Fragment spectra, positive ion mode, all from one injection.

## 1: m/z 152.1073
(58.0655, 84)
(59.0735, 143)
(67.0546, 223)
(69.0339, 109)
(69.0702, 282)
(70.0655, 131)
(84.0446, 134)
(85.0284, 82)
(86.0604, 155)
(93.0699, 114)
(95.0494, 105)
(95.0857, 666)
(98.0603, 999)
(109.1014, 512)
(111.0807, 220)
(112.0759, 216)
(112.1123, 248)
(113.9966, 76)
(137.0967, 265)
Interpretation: Ion formula C9H14NO+; adduct and structure open. Observed at 212 s.
Annotated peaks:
- 112.0759 C6H10NO+ (C3H4 lost)
- 111.0807 C7H11O+ (C2H3N lost)
- 109.1014 C8H13+ (HNCO lost)
- 98.0603 C5H8NO+ (C4H6 lost)
- 95.0857 C7H11+ (C2H3NO lost)
- 95.0494 C6H7O+ (C3H7N lost)
- 93.0699 C7H9+ (C2H5NO lost)
- 86.0604 C4H8NO+ (C5H6 lost)
- 84.0446 C4H6NO+ (C5H8 lost)
- 70.0655 C4H8N+ (C5H6O lost)
- 69.0702 C5H9+ (C4H5NO lost)
- 69.0339 C4H5O+ (C5H9N lost)
- 67.0546 C5H7+ (C4H7NO lost)
- 58.0655 C3H8N+ (C6H6O lost)

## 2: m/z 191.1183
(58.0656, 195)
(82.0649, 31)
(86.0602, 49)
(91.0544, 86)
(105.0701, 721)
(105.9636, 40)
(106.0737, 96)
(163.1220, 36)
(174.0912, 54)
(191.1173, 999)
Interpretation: Tentative composition C11H15N2O+. Observed at 213 s.
Annotated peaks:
- 191.1173 precursor
- 174.0912 C11H12NO+ (NH3 lost)
- 105.0701 C8H9+ (C3H6N2O lost)
- 91.0544 C7H7+
- 86.0602 C4H8NO+
- 82.0649 C5H8N+
- 58.0656 C3H8N+

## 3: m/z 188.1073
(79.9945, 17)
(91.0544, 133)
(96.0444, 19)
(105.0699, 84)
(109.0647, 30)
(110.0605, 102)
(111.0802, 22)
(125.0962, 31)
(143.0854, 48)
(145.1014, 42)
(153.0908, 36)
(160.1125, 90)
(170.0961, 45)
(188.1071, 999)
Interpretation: Ion formula C12H14NO+; adduct and structure open. Observed at 214 s.
Annotated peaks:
- 188.1071 precursor
- 170.0961 C12H12N+ (H2O lost)
- 160.1125 C11H14N+ (CO lost)
- 145.1014 C11H13+ (HNCO lost)
- 143.0854 C11H11+ (CH3NO lost)
- 111.0802 C7H11O+ (C5H3N lost)
- 110.0605 C6H8NO+ (C6H6 lost)
- 109.0647 C7H9O+ (C5H5N lost)
- 105.0699 C8H9+ (C4H5NO lost)
- 96.0444 C5H6NO+ (C7H8 lost)
- 91.0544 C7H7+ (C5H7NO lost)

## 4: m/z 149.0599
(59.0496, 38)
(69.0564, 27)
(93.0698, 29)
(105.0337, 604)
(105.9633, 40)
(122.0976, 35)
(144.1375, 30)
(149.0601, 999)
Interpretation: C9H9O2+; most likely C9H8O2 as [M+H]+. No structure assigned. Observed at 214 s.
Chance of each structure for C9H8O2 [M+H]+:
- Cinnamic acid, O=C(O)C=Cc1ccccc1 (0.28)
- Vinyl benzoate, C=COC(=O)c1ccccc1 (0.12)
- something else (0.60)
Annotated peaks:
- 149.0601 precursor
- 105.0337 C7H5O+ (C2H4O lost)
- 93.0698 C7H9+ (C2O2 lost)

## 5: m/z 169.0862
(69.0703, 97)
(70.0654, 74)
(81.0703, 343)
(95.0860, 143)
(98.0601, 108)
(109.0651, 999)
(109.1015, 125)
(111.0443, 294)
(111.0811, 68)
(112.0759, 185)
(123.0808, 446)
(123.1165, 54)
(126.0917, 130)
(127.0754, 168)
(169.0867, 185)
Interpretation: Ion formula C9H13O3+; adduct and structure open. Observed at 215 s.
Annotated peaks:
- 169.0867 precursor
- 127.0754 C7H11O2+ (C2H2O lost)
- 123.0808 C8H11O+ (CH2O2 lost)
- 111.0811 C7H11O+ (C2H2O2 lost)
- 111.0443 C6H7O2+ (C3H6O lost)
- 109.0651 C7H9O+ (C2H4O2 lost)
- 95.0860 C7H11+ (C2H2O3 lost)
- 81.0703 C6H9+ (C3H4O3 lost)
- 69.0703 C5H9+

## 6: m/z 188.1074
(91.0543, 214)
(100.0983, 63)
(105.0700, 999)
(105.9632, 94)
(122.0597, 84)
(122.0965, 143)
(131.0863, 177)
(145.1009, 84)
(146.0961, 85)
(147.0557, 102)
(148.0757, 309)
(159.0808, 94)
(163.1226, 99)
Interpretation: Ion formula C12H14NO+; adduct and structure open. Observed at 216 s.
Annotated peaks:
- 159.0808 C11H11O+ (CH3N lost)
- 148.0757 C9H10NO+ (C3H4 lost)
- 146.0961 C10H12N+ (C2H2O lost)
- 145.1009 C11H13+ (HNCO lost)
- 131.0863 C10H11+ (C2H3NO lost)
- 122.0965 C8H12N+ (C4H2O lost)
- 122.0597 C7H8NO+ (C5H6 lost)
- 105.0700 C8H9+ (C4H5NO lost)
- 91.0543 C7H7+ (C5H7NO lost)

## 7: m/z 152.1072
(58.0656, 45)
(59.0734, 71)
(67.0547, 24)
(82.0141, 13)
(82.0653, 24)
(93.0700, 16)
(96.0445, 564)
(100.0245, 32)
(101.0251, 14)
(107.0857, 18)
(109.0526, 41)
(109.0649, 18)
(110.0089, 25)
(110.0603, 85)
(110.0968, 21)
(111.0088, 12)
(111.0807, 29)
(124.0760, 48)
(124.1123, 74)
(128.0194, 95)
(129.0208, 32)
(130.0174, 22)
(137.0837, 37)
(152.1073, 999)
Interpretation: Ion formula C9H14NO+; adduct and structure open. Observed at 216 s.
Annotated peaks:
- 152.1073 precursor
- 124.1123 C8H14N+ (CO lost)
- 124.0760 C7H10NO+ (C2H4 lost)
- 111.0807 C7H11O+ (C2H3N lost)
- 110.0603 C6H8NO+ (C3H6 lost)
- 96.0445 C5H6NO+ (C4H8 lost)
- 82.0653 C5H8N+ (C4H6O lost)
- 67.0547 C5H7+ (C4H7NO lost)
- 58.0656 C3H8N+ (C6H6O lost)

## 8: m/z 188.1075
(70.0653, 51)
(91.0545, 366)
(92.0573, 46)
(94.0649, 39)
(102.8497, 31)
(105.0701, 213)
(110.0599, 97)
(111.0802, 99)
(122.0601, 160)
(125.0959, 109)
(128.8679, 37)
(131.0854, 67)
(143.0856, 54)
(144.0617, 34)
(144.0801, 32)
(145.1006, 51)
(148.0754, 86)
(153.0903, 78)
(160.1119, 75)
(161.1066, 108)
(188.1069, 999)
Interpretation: Ion formula C12H14NO+; adduct and structure open. Observed at 216 s.
Annotated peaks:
- 188.1069 precursor
- 160.1119 C11H14N+ (CO lost)
- 148.0754 C9H10NO+ (C3H4 lost)
- 145.1006 C11H13+ (HNCO lost)
- 143.0856 C11H11+ (CH3NO lost)
- 131.0854 C10H11+ (C2H3NO lost)
- 122.0601 C7H8NO+ (C5H6 lost)
- 111.0802 C7H11O+ (C5H3N lost)
- 110.0599 C6H8NO+ (C6H6 lost)
- 105.0701 C8H9+ (C4H5NO lost)
- 94.0649 C6H8N+ (C6H6O lost)
- 91.0545 C7H7+ (C5H7NO lost)
- 70.0653 C4H8N+

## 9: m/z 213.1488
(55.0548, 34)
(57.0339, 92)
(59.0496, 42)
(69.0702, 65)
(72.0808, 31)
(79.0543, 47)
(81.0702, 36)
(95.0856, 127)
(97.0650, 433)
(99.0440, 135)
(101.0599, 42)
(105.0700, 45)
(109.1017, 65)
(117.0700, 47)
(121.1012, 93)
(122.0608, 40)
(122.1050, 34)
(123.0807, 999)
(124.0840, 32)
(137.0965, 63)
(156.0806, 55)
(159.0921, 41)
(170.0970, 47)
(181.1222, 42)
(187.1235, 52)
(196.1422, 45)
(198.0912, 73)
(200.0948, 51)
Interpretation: Ion formula C12H21O3+; adduct and structure open. Observed at 217 s.
Annotated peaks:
- 181.1222 C11H17O2+ (CH4O lost)
- 137.0965 C9H13O+ (C3H8O2 lost)
- 123.0807 C8H11O+ (C4H10O2 lost)
- 121.1012 C9H13+ (C3H8O3 lost)
- 117.0700 C9H9+ (C3H12O3 lost)
- 109.1017 C8H13+
- 105.0700 C8H9+
- 101.0599 C5H9O2+
- 99.0440 C5H7O2+
- 97.0650 C6H9O+
- 95.0856 C7H11+
- 79.0543 C6H7+
- 69.0702 C5H9+
- 59.0496 C3H7O+
- 57.0339 C3H5O+

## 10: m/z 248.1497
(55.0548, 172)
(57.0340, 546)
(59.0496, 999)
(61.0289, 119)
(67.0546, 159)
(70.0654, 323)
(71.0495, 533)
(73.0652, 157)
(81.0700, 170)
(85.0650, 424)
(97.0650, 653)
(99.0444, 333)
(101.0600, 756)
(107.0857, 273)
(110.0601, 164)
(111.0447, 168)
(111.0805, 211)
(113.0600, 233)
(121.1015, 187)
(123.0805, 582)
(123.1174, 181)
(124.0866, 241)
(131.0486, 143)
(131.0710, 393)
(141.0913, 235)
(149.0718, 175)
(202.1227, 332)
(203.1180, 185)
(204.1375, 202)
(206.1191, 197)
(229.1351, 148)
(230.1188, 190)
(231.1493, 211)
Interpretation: Ion formula C11H22NO5+; adduct and structure open. Observed at 217 s.
Annotated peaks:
- 141.0913 C8H13O2+
- 131.0710 C6H11O3+
- 131.0486 C9H7O+
- 123.1174 C9H15+
- 123.0805 C8H11O+
- 121.1015 C9H13+
- 113.0600 C6H9O2+
- 111.0805 C7H11O+
- 111.0447 C6H7O2+
- 107.0857 C8H11+
- 101.0600 C5H9O2+
- 99.0444 C5H7O2+
- 97.0650 C6H9O+
- 85.0650 C5H9O+
- 81.0700 C6H9+
- 73.0652 C4H9O+
- 71.0495 C4H7O+
- 67.0546 C5H7+
- 61.0289 C2H5O2+
- 59.0496 C3H7O+
- 57.0340 C3H5O+
- 55.0548 C4H7+

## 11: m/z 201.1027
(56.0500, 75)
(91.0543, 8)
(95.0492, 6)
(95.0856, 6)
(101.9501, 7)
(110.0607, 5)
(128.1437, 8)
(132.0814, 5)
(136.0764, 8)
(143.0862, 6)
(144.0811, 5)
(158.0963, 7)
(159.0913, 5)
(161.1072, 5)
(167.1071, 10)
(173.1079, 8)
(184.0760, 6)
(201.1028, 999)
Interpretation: Tentative composition C12H13N2O+. Observed at 220 s.
Annotated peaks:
- 201.1028 precursor
- 184.0760 C12H10NO+ (NH3 lost)
- 173.1079 C11H13N2+ (CO lost)
- 159.0913 C10H11N2+ (C2H2O lost)
- 158.0963 C11H12N+ (HNCO lost)
- 144.0811 C10H10N+ (C2H3NO lost)
- 143.0862 C11H11+ (CH2N2O lost)
- 136.0764 C8H10NO+ (C4H3N lost)
- 132.0814 C9H10N+ (C3H3NO lost)
- 110.0607 C6H8NO+ (C6H5N lost)
- 95.0492 C6H7O+
- 91.0543 C7H7+
- 56.0500 C3H6N+

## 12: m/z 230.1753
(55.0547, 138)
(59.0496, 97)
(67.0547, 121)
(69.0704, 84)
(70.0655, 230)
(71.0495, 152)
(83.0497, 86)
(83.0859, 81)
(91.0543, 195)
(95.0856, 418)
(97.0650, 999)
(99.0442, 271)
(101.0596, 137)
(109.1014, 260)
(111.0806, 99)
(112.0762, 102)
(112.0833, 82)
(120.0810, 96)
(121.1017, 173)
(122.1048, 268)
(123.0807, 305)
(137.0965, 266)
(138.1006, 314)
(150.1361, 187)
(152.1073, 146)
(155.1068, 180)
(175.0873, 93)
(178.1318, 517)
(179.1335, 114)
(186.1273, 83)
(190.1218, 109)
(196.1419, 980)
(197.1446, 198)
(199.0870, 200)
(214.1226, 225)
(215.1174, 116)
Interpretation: Ion formula C12H24NO3+; adduct and structure open. Observed at 220 s.
Annotated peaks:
- 155.1068 C9H15O2+ (C3H9NO lost)
- 152.1073 C9H14NO+ (C3H10O2 lost)
- 137.0965 C9H13O+ (C3H11NO2 lost)
- 123.0807 C8H11O+
- 121.1017 C9H13+
- 111.0806 C7H11O+
- 109.1014 C8H13+
- 101.0596 C5H9O2+
- 99.0442 C5H7O2+
- 97.0650 C6H9O+
- 95.0856 C7H11+
- 91.0543 C7H7+
- 83.0859 C6H11+
- 83.0497 C5H7O+
- 71.0495 C4H7O+
- 69.0704 C5H9+
- 67.0547 C5H7+
- 59.0496 C3H7O+
- 55.0547 C4H7+

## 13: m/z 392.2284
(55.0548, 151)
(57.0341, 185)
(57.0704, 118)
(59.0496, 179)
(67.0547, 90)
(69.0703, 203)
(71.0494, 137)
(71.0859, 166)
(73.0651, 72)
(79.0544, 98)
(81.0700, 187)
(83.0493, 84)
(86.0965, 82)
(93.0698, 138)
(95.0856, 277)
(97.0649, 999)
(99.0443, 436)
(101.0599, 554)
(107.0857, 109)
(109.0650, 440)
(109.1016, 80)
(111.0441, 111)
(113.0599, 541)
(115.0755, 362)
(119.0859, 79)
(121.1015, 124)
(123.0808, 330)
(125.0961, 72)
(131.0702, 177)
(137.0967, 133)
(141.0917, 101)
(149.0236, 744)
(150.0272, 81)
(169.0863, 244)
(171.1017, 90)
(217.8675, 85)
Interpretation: C18H34NO8+; most likely C18H30O8 as [M+NH4]+. No structure assigned. Observed at 221 s.
Chance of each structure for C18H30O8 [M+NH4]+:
- CC(OCC1CO1)C(OCC1CO1)C(OCC1CO1)C(C)OCC1CO1 (0.07)
- C(OCC(COCC1CO1)C(COCC1CO1)COCC1CO1)C1CO1 (0.04)
- something else (0.89)
Annotated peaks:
- 171.1017 C9H15O3+
- 169.0863 C9H13O3+
- 149.0236 C8H5O3+
- 141.0917 C8H13O2+
- 137.0967 C9H13O+
- 131.0702 C6H11O3+
- 125.0961 C8H13O+
- 123.0808 C8H11O+
- 121.1015 C9H13+
- 119.0859 C9H11+
- 115.0755 C6H11O2+
- 113.0599 C6H9O2+
- 111.0441 C6H7O2+
- 109.1016 C8H13+
- 109.0650 C7H9O+
- 107.0857 C8H11+
- 101.0599 C5H9O2+
- 99.0443 C5H7O2+
- 97.0649 C6H9O+
- 95.0856 C7H11+
- 93.0698 C7H9+
- 83.0493 C5H7O+
- 81.0700 C6H9+
- 79.0544 C6H7+
- 73.0651 C4H9O+
- 71.0859 C5H11+
- 71.0494 C4H7O+
- 69.0703 C5H9+
- 67.0547 C5H7+
- 59.0496 C3H7O+
- 57.0704 C4H9+
- 57.0341 C3H5O+
- 55.0548 C4H7+

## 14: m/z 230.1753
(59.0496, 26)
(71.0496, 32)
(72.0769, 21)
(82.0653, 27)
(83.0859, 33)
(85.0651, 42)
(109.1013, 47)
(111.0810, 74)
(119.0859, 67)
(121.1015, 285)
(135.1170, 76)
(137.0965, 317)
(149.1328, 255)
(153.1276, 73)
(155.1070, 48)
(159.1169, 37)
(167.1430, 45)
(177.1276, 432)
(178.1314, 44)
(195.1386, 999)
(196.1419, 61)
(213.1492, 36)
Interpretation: C12H24NO3+; most likely C12H20O3 as [M+NH4]+. No structure assigned. Likely class: Lactones. Observed at 222 s.
Annotated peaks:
- 195.1386 C12H19O2+ (H2O + NH3 lost)
- 177.1276 C12H17O+ (2 H2O + NH3 lost)
- 167.1430 C11H19O+ (CH5NO2 lost)
- 155.1070 C9H15O2+ (C3H9NO lost)
- 153.1276 C10H17O+ (C2H7NO2 lost)
- 149.1328 C11H17+ (CH7NO3 lost)
- 137.0965 C9H13O+ (C3H11NO2 lost)
- 135.1170 C10H15+ (C2H9NO3 lost)
- 121.1015 C9H13+
- 119.0859 C9H11+
- 111.0810 C7H11O+
- 109.1013 C8H13+
- 85.0651 C5H9O+

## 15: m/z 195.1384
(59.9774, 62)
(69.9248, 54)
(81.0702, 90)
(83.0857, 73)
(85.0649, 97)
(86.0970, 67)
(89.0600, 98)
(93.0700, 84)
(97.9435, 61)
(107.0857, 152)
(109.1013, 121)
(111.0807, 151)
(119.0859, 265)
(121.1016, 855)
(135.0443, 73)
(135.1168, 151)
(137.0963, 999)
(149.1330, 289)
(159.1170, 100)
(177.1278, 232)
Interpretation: Ion formula C12H19O2+; adduct and structure open. Observed at 222 s.
Annotated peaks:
- 177.1278 C12H17O+ (H2O lost)
- 159.1170 C12H15+ (2 H2O lost)
- 149.1330 C11H17+ (CH2O2 lost)
- 137.0963 C9H13O+ (C3H6O lost)
- 135.1168 C10H15+ (C2H4O2 lost)
- 121.1016 C9H13+ (C3H6O2 lost)
- 119.0859 C9H11+ (C3H8O2 lost)
- 111.0807 C7H11O+ (C5H8O lost)
- 109.1013 C8H13+ (C4H6O2 lost)
- 107.0857 C8H11+ (C4H8O2 lost)
- 93.0700 C7H9+
- 85.0649 C5H9O+
- 83.0857 C6H11+
- 81.0702 C6H9+

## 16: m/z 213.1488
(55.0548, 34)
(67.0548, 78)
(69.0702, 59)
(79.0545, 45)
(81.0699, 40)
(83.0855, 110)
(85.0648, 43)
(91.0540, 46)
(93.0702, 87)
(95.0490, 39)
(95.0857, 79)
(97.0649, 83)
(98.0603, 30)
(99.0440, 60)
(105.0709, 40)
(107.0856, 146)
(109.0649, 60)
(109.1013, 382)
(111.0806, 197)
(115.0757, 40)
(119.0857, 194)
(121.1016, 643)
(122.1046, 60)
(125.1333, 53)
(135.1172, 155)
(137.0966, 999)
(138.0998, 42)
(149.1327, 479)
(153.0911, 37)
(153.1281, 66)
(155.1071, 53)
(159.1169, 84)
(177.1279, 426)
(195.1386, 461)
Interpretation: C12H21O3+; most likely C12H20O3 as [M+H]+. No structure assigned. Observed at 223 s.
Annotated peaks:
- 195.1386 C12H19O2+ (H2O lost)
- 177.1279 C12H17O+ (2 H2O lost)
- 159.1169 C12H15+ (3 H2O lost)
- 155.1071 C9H15O2+ (C3H6O lost)
- 153.1281 C10H17O+ (C2H4O2 lost)
- 149.1327 C11H17+ (CH2O2 + H2O lost)
- 137.0966 C9H13O+ (C3H8O2 lost)
- 135.1172 C10H15+ (C2H6O3 lost)
- 125.1333 C9H17+ (C3H4O3 lost)
- 121.1016 C9H13+ (C3H8O3 lost)
- 119.0857 C9H11+ (C3H10O3 lost)
- 111.0806 C7H11O+
- 109.1013 C8H13+
- 109.0649 C7H9O+
- 107.0856 C8H11+
- 99.0440 C5H7O2+
- 97.0649 C6H9O+
- 95.0857 C7H11+
- 93.0702 C7H9+
- 91.0540 C7H7+
- 85.0648 C5H9O+
- 83.0855 C6H11+
- 79.0545 C6H7+
- 69.0702 C5H9+
- 67.0548 C5H7+

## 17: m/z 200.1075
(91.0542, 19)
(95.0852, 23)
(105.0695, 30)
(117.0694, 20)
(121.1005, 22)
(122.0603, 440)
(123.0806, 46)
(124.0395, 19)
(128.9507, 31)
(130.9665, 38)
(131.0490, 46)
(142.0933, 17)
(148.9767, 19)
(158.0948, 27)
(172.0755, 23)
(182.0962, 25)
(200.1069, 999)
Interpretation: Tentative composition C13H14NO+. Observed at 223 s.
Annotated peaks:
- 200.1069 precursor
- 182.0962 C13H12N+ (H2O lost)
- 172.0755 C11H10NO+ (C2H4 lost)
- 131.0490 C9H7O+ (C4H7N lost)
- 123.0806 C8H11O+ (C5H3N lost)
- 122.0603 C7H8NO+ (C6H6 lost)
- 117.0694 C9H9+ (C4H5NO lost)
- 105.0695 C8H9+ (C5H5NO lost)
- 95.0852 C7H11+
- 91.0542 C7H7+

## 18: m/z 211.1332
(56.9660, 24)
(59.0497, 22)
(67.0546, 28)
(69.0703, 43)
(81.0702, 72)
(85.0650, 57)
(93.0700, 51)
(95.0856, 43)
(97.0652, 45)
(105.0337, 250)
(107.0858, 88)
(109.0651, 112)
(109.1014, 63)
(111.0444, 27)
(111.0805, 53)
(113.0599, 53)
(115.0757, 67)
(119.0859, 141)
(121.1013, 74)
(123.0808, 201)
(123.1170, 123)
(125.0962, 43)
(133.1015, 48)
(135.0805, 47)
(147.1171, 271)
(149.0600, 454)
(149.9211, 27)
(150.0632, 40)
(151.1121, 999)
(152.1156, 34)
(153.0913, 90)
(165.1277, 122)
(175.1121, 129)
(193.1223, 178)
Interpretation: Ion formula C12H19O3+; adduct and structure open. Observed at 224 s.
Annotated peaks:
- 193.1223 C12H17O2+ (H2O lost)
- 175.1121 C12H15O+ (2 H2O lost)
- 165.1277 C11H17O+ (CH2O2 lost)
- 153.0913 C9H13O2+ (C3H6O lost)
- 151.1121 C10H15O+ (C2H4O2 lost)
- 149.0600 C9H9O2+ (C3H10O lost)
- 147.1171 C11H15+ (CH2O2 + H2O lost)
- 135.0805 C9H11O+ (C3H8O2 lost)
- 133.1015 C10H13+ (C2H6O3 lost)
- 125.0962 C8H13O+ (C4H6O2 lost)
- 123.1170 C9H15+ (C3H4O3 lost)
- 123.0808 C8H11O+ (C4H8O2 lost)
- 121.1013 C9H13+ (C3H6O3 lost)
- 119.0859 C9H11+ (C3H8O3 lost)
- 115.0757 C6H11O2+ (C6H8O lost)
- 113.0599 C6H9O2+ (C6H10O lost)
- 111.0805 C7H11O+
- 109.1014 C8H13+
- 109.0651 C7H9O+
- 107.0858 C8H11+
- 105.0337 C7H5O+
- 97.0652 C6H9O+
- 95.0856 C7H11+
- 93.0700 C7H9+
- 85.0650 C5H9O+
- 81.0702 C6H9+
- 69.0703 C5H9+

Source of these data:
Organism or sample type: Homo sapiens
MS platform: Q Exactive
Sample: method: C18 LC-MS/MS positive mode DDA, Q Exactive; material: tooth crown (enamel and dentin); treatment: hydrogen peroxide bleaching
Title: phase 3 300 human teeth samples
